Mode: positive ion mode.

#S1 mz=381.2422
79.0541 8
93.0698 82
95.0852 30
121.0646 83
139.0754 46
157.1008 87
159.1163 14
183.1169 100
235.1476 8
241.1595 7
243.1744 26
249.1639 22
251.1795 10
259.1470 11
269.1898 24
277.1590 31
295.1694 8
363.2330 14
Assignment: The ion is C25H33O3+. Estimated probability 0.99. It comes off at 10.0 min.

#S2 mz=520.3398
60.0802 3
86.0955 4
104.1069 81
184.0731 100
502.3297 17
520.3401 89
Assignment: Fragment formulas: 502.3297 C26H49NO6P+, 184.0731 C5H15NO4P+, 104.1069 C5H14NO+, 86.0955 C5H12N+. Lipid: LPC 18:2 (C26H50NO7P, [M+H]+). It comes off at 10.4 min.

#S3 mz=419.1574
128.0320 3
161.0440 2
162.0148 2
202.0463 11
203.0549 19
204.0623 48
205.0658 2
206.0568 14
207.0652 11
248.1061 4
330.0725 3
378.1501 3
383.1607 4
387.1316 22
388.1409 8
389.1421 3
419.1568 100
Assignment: Fragments: 387.1316 C21H20N2NaO4+, 248.1061 C17H14NO+, 207.0652 C11H11O4+, 206.0568 C12H9NNaO+, 204.0623 C9H11NNaO3+, 202.0463 C9H9NNaO3+. Likely formula C22H24N2O5 ([M+Na]+, ion C22H24N2NaO5+). Estimated probability 0.97. It comes off at 9.8 min.

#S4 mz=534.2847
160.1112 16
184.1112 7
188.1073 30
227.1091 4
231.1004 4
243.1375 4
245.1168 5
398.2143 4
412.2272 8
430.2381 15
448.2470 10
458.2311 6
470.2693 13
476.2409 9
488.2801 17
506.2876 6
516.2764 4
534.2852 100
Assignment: Tentative composition C32H40NO6+. Estimated probability 0.83. It comes off at 10.3 min.

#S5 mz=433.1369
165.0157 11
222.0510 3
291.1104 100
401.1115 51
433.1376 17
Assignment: Likely formula C22H22N2O6 ([M+Na]+, ion C22H22N2NaO6+). Estimated probability 0.99. It comes off at 9.7 min.

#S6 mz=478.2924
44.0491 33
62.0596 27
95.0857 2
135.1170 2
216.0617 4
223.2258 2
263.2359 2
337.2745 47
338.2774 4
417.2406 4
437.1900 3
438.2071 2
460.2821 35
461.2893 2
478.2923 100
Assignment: LPE 18:2, C23H44NO7P, [M+H]+; lysophosphatidylethanolamine by its class-specific fragments. It comes off at 10.3 min.

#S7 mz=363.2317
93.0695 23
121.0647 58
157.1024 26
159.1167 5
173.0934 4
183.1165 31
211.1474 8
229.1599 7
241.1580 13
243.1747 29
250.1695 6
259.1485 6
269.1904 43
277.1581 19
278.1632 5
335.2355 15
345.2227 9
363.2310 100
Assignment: Tentative composition C25H31O2+. Estimated probability 0.65. It comes off at 10.0 min.

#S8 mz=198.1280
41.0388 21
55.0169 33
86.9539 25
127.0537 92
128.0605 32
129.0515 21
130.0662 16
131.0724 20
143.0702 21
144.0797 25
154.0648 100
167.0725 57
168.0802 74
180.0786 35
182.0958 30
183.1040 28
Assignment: The ion is C14H16N+. Estimated probability 0.94. It comes off at 10.2 min.

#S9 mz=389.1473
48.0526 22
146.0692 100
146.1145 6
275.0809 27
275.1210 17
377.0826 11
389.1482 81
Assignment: Likely formula C21H22N2O4 ([M+Na]+, ion C21H22N2NaO4+). Class: Isoindoles and derivatives. Another ion of the same compound would help confirm this. Estimated probability 0.91. It comes off at 9.8 min.

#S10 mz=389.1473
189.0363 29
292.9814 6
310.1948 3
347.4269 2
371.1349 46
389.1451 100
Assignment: Likely formula C21H22N2O4 ([M+Na]+, ion C21H22N2NaO4+). Class: Isoindoles and derivatives. Another ion of the same compound would help confirm this. Estimated probability 0.91. It comes off at 9.7 min.

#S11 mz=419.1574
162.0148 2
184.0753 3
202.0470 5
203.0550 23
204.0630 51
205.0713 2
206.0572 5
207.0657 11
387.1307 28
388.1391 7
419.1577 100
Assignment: Peaks explained: 387.1307 C21H20N2NaO4+, 207.0657 C11H11O4+, 206.0572 C12H9NNaO+, 204.0630 C9H11NNaO3+, 202.0470 C9H9NNaO3+, 184.0753 C12H10NO+. Likely formula C22H24N2O5 ([M+Na]+, ion C22H24N2NaO5+). Estimated probability 0.99. It comes off at 9.7 min.

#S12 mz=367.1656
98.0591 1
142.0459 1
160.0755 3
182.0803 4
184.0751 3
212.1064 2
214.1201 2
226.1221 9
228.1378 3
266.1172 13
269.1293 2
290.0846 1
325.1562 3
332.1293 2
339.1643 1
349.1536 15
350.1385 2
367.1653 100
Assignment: Likely formula C21H22N2O4 ([M+H]+, ion C21H23N2O4+). Estimated probability 0.94. It comes off at 9.9 min.
Chance of each structure for C21H22N2O4 [M+H]+: Speradine a, CC(=O)C1=C(O)C2C3C4C(=O)N(C)c5cccc(c54)CC3C(C)(C)N2C1=O 35%; other 65%

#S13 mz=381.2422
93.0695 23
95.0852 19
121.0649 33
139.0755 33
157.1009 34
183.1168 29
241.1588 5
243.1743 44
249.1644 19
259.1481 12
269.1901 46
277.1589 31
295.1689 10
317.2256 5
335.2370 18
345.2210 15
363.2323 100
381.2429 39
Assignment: Fragments: 363.2323 C25H31O2+, 269.1901 C19H25O+, 243.1743 C17H23O+, 157.1009 C12H13+. The ion is C25H33O3+. Estimated probability 1.00. It comes off at 10.0 min.

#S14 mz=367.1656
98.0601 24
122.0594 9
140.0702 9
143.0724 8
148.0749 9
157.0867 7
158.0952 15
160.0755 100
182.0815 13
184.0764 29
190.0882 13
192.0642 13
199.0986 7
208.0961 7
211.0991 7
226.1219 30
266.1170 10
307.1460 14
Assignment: Likely formula C21H22N2O4 ([M+H]+, ion C21H23N2O4+). Estimated probability 0.92. It comes off at 9.8 min.
Chance of each structure for C21H22N2O4 [M+H]+: Speradine a, CC(=O)C1=C(O)C2C3C4C(=O)N(C)c5cccc(c54)CC3C(C)(C)N2C1=O 42%; other 58%

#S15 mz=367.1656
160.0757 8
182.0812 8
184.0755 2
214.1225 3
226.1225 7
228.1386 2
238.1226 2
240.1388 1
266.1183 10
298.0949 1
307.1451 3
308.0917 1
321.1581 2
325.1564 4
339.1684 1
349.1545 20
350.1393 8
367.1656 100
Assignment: Likely formula C21H22N2O4 ([M+H]+, ion C21H23N2O4+). Class: Isoindoles and derivatives. Estimated probability 0.95. It comes off at 9.7 min.
Chance of each structure for C21H22N2O4 [M+H]+: Speradine a, CC(=O)C1=C(O)C2C3C4C(=O)N(C)c5cccc(c54)CC3C(C)(C)N2C1=O 35%; other 65%

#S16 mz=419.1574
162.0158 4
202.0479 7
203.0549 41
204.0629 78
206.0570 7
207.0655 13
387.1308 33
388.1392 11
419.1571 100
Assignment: Fragment formulas: 387.1308 C21H20N2NaO4+, 207.0655 C11H11O4+, 206.0570 C12H9NNaO+, 204.0629 C9H11NNaO3+, 202.0479 C9H9NNaO3+, 162.0158 C6H5NNaO3+. Likely formula C22H24N2O5 ([M+Na]+, ion C22H24N2NaO5+). Estimated probability 0.99. It comes off at 9.8 min.

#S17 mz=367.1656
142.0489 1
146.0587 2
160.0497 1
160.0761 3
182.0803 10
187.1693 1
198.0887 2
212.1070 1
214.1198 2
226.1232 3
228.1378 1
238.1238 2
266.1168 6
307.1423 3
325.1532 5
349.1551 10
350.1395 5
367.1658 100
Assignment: Peaks explained: 349.1551 C21H21N2O3+, 266.1168 C17H16NO2+, 182.0803 C9H12NO3+. Likely formula C21H22N2O4 ([M+H]+, ion C21H23N2O4+). Estimated probability 0.89. It comes off at 9.8 min.
Chance of each structure for C21H22N2O4 [M+H]+: Speradine a, CC(=O)C1=C(O)C2C3C4C(=O)N(C)c5cccc(c54)CC3C(C)(C)N2C1=O 23%; other 77%

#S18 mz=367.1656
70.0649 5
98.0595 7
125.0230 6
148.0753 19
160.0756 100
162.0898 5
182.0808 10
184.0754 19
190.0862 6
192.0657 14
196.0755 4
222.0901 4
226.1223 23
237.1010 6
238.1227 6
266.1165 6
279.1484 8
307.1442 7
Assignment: Likely formula C21H22N2O4 ([M+H]+, ion C21H23N2O4+). Estimated probability 0.91. It comes off at 9.7 min.
Chance of each structure for C21H22N2O4 [M+H]+: Speradine a, CC(=O)C1=C(O)C2C3C4C(=O)N(C)c5cccc(c54)CC3C(C)(C)N2C1=O 42%; other 58%

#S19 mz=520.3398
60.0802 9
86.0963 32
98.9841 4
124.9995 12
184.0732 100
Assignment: Lipid: LPC 18:2 (C26H50NO7P, [M+H]+). It comes off at 10.2 min.

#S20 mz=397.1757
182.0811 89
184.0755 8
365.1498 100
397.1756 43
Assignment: Likely formula C22H24N2O5 ([M+H]+, ion C22H25N2O5+). Estimated probability 0.93. It comes off at 9.8 min.
Chance of each structure for C22H24N2O5 [M+H]+: COC(=O)CC(c1cc2cc(C)cc(C)c2[nH]c1=O)c1c(O)cc(C)n(C)c1=O (in silico) 13%; other 87%

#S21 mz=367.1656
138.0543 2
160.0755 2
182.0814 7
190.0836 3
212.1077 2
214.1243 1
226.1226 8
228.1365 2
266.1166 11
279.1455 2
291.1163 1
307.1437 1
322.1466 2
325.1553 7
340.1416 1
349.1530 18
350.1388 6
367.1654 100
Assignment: Likely formula C21H22N2O4 ([M+H]+, ion C21H23N2O4+). Estimated probability 0.96. It comes off at 9.9 min.
Chance of each structure for C21H22N2O4 [M+H]+: Speradine a, CC(=O)C1=C(O)C2C3C4C(=O)N(C)c5cccc(c54)CC3C(C)(C)N2C1=O 36%; other 64%

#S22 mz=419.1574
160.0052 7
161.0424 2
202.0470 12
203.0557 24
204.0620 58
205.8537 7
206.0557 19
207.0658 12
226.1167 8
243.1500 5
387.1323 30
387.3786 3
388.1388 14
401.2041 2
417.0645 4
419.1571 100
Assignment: Likely formula C22H24N2O5 ([M+Na]+, ion C22H24N2NaO5+). Estimated probability 0.96. It comes off at 9.9 min.

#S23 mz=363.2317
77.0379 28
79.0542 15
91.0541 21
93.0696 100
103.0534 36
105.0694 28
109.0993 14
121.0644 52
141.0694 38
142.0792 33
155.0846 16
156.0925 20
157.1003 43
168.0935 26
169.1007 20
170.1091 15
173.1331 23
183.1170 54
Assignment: The ion is C25H31O2+. Another ion of the same compound would help confirm this. Estimated probability 0.97. It comes off at 10.0 min.

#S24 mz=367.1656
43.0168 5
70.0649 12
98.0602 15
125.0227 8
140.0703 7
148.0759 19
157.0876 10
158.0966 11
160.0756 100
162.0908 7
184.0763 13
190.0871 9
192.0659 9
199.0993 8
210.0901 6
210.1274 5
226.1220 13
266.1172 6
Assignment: Likely formula C21H22N2O4 ([M+H]+, ion C21H23N2O4+). Estimated probability 0.93. It comes off at 9.7 min.
Chance of each structure for C21H22N2O4 [M+H]+: Speradine a, CC(=O)C1=C(O)C2C3C4C(=O)N(C)c5cccc(c54)CC3C(C)(C)N2C1=O 42%; other 58%

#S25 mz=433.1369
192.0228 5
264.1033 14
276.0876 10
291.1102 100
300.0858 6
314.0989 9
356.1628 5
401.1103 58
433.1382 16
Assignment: Likely formula C22H22N2O6 ([M+Na]+, ion C22H22N2NaO6+). Estimated probability 0.95. It comes off at 9.8 min.

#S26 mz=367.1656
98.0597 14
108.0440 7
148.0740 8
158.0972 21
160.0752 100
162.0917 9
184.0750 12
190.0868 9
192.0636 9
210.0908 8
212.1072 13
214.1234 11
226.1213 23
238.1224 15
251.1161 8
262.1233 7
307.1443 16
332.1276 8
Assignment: Peaks explained: 307.1443 C19H19N2O2+, 238.1224 C16H16NO+, 226.1213 C15H16NO+, 212.1072 C14H14NO+, 160.0752 C10H10NO+, 98.0597 C5H8NO+. Likely formula C21H22N2O4 ([M+H]+, ion C21H23N2O4+). Estimated probability 0.91. It comes off at 9.9 min.
Chance of each structure for C21H22N2O4 [M+H]+: Speradine a, CC(=O)C1=C(O)C2C3C4C(=O)N(C)c5cccc(c54)CC3C(C)(C)N2C1=O 42%; other 58%

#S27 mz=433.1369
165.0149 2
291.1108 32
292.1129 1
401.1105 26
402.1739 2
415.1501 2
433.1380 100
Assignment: Likely formula C22H22N2O6 ([M+Na]+, ion C22H22N2NaO6+). Estimated probability 0.99. It comes off at 9.7 min.

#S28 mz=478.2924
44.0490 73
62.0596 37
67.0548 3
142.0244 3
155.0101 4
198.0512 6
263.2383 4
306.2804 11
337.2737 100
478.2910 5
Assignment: Main product ions: 337.2737 C21H37O3+, 62.0596 C2H8NO+, 44.0490 C2H6N+. [M+H]+ of LPE 18:2, C23H44NO7P (rule-based lipid annotation). It comes off at 10.4 min.

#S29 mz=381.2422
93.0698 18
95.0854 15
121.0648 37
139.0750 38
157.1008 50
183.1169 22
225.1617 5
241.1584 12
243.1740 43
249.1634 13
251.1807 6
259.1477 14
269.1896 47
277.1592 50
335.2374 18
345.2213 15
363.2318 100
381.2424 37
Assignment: Fragments: 363.2318 C25H31O2+, 277.1592 C20H21O+, 269.1896 C19H25O+, 243.1740 C17H23O+, 157.1008 C12H13+, 139.0750 C8H11O2+. The ion is C25H33O3+. Estimated probability 1.00. It comes off at 10.0 min.

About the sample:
Organism or sample type: Aspergillus section Flavi
MS platform: Agilent Quadrupole Time-of-Flight LC/MS
Extract: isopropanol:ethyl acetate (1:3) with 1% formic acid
Material: agar culture plugs
Medium: Czapek yeast agar (CYA)
Time: 7 days
Study: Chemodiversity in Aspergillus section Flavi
